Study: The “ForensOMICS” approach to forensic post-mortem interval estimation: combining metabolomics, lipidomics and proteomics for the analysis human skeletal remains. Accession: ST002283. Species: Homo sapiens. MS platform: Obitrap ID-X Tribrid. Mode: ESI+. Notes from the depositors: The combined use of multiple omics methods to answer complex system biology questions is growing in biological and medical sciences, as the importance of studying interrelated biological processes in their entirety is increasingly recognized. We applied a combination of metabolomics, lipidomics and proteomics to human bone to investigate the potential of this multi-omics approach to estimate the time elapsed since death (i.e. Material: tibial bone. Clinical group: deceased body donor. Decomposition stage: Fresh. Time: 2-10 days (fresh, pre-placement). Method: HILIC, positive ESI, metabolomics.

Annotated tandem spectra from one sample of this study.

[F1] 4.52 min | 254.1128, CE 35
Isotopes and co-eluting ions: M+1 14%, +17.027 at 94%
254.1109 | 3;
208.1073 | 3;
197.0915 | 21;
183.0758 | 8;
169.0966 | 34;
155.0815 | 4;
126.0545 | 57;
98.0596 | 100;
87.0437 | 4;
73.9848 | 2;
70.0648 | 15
Composition C11H16N3O4+; not identified further. Class: Carboxylic acids and derivatives. (p = 0.99).
Peak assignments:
  254.1109 precursor
  197.0915 C9H13N2O3+ (C2H3NO lost)
  183.0758 C8H11N2O3+ (C3H5NO lost)
  169.0966 C8H13N2O2+ (C3H3NO2 lost)
  155.0815 C7H11N2O2+ (C4H5NO2 lost)
  126.0545 C6H8NO2+
  98.0596 C5H8NO+
  87.0437 C4H7O2+
  70.0648 C4H8N+

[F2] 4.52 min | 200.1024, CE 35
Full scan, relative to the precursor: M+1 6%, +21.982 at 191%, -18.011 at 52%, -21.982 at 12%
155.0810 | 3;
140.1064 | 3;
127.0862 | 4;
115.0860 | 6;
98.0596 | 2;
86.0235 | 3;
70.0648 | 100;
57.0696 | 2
Ion C8H14N3O3+, likely [M+H]+ of C8H13N3O3; structure open. Class: Carboxylic acids and derivatives. (p = 0.96).
Peak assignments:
  115.0860 C5H11N2O+ (C3H3NO2 lost)
  70.0648 C4H8N+
Candidates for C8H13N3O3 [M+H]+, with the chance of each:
  1-(2-formamidoacetyl)pyrrolidine-2-carboxamide, NC(=O)C1CCCN1C(=O)CNC=O, p=42%
  other, p=58%

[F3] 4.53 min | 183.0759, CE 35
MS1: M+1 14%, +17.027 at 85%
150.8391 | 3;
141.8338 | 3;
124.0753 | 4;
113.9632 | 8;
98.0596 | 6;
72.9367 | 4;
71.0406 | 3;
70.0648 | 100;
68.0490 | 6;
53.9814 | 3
Composition C8H11N2O3+; not identified further. (p = 0.98).
Peak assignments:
  124.0753 C7H10NO+ (CHNO2 lost)
  98.0596 C5H8NO+ (C3H3NO2 lost)
  70.0648 C4H8N+
  68.0490 C4H6N+

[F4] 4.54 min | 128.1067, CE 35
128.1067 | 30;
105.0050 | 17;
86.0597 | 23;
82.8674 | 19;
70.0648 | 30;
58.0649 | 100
Composition C7H14NO+; not identified further. (p = 0.99).
Peak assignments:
  128.1067 precursor
  86.0597 C4H8NO+ (C3H6 lost)
  70.0648 C4H8N+ (C3H6O lost)
  58.0649 C3H8N+ (C4H6O lost)

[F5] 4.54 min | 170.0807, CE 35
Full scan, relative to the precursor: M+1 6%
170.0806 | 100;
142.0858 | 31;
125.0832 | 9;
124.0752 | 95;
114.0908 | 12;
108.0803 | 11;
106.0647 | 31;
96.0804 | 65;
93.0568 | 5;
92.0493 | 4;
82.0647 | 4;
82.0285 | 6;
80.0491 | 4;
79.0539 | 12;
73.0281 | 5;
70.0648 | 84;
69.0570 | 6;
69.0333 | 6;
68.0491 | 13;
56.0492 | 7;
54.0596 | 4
Composition C8H12NO3+; not identified further. (p = 1.00).
Peak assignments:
  170.0806 precursor
  142.0858 C7H12NO2+ (CO lost)
  124.0752 C7H10NO+ (CH2O2 lost)
  114.0908 C6H12NO+ (C2O2 lost)
  108.0803 C7H10N+ (CH2O3 lost)
  106.0647 C7H8N+ (CH2O2 + H2O lost)
  96.0804 C6H10N+ (C2H2O3 lost)
  92.0493 C6H6N+ (C2H6O3 lost)
  82.0647 C5H8N+ (C3H4O3 lost)
  82.0285 C4H4NO+ (C4H8O2 lost)
  79.0539 C6H7+ (C2H5NO3 lost)
  73.0281 C3H5O2+ (C5H7NO lost)
  70.0648 C4H8N+
  69.0333 C4H5O+
  68.0491 C4H6N+
  56.0492 C3H6N+
Candidates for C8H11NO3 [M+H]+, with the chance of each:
  CC1OC(=O)C2CCCN2C1=O, p=13%
  other, p=87%

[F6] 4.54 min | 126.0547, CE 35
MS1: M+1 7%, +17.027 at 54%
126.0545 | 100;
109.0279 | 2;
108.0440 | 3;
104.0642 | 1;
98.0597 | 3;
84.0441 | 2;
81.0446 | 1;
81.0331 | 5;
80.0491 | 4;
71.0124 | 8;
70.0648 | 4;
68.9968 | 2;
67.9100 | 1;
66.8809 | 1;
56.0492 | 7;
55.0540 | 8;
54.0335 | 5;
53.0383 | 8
Composition C6H8NO2+; not identified further. (p = 1.00).
Peak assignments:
  126.0545 precursor
  109.0279 C6H5O2+ (NH3 lost)
  108.0440 C6H6NO+ (H2O lost)
  98.0597 C5H8NO+ (CO lost)
  84.0441 C4H6NO+ (C2H2O lost)
  81.0331 C5H5O+ (CH3NO lost)
  80.0491 C5H6N+ (CH2O2 lost)
  71.0124 C3H3O2+ (C3H5N lost)
  70.0648 C4H8N+ (C2O2 lost)
  68.9968 C3HO2+ (C3H7N lost)
  56.0492 C3H6N+ (C3H2O2 lost)
  55.0540 C4H7+ (C2HNO2 lost)
  54.0335 C3H4N+ (C3H4O2 lost)
  53.0383 C4H5+ (C2H3NO2 lost)

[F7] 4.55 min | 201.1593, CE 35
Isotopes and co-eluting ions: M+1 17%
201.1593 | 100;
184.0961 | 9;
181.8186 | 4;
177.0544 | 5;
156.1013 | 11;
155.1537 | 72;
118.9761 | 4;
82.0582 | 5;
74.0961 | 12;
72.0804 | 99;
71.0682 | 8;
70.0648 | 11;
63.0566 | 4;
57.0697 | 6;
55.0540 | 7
Composition C10H21N2O2+; not identified further. (p = 1.00).
Peak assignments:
  201.1593 precursor
  156.1013 C8H14NO2+ (C2H7N lost)
  155.1537 C9H19N2+ (CH2O2 lost)
  74.0961 C4H12N+
  72.0804 C4H10N+
  70.0648 C4H8N+
  57.0697 C4H9+
  55.0540 C4H7+

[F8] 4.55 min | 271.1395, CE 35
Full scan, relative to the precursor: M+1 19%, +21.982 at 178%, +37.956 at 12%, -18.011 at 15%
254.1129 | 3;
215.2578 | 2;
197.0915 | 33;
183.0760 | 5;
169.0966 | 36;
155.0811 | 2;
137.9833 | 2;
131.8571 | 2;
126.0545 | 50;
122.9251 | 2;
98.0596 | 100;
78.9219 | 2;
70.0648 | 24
Ion C11H19N4O4+, likely [M+H]+ of C11H18N4O4; structure open. Class: Carboxylic acids and derivatives. (p = 0.99).
Peak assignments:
  197.0915 C9H13N2O3+ (C2H6N2O lost)
  183.0760 C8H11N2O3+ (C3H8N2O lost)
  169.0966 C8H13N2O2+
  126.0545 C6H8NO2+
  98.0596 C5H8NO+
  70.0648 C4H8N+
Candidates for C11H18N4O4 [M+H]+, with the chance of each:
  CC(NC(=O)C1CCCN1C=O)C(=O)NCC(N)=O (in silico), p=15%
  other, p=85%
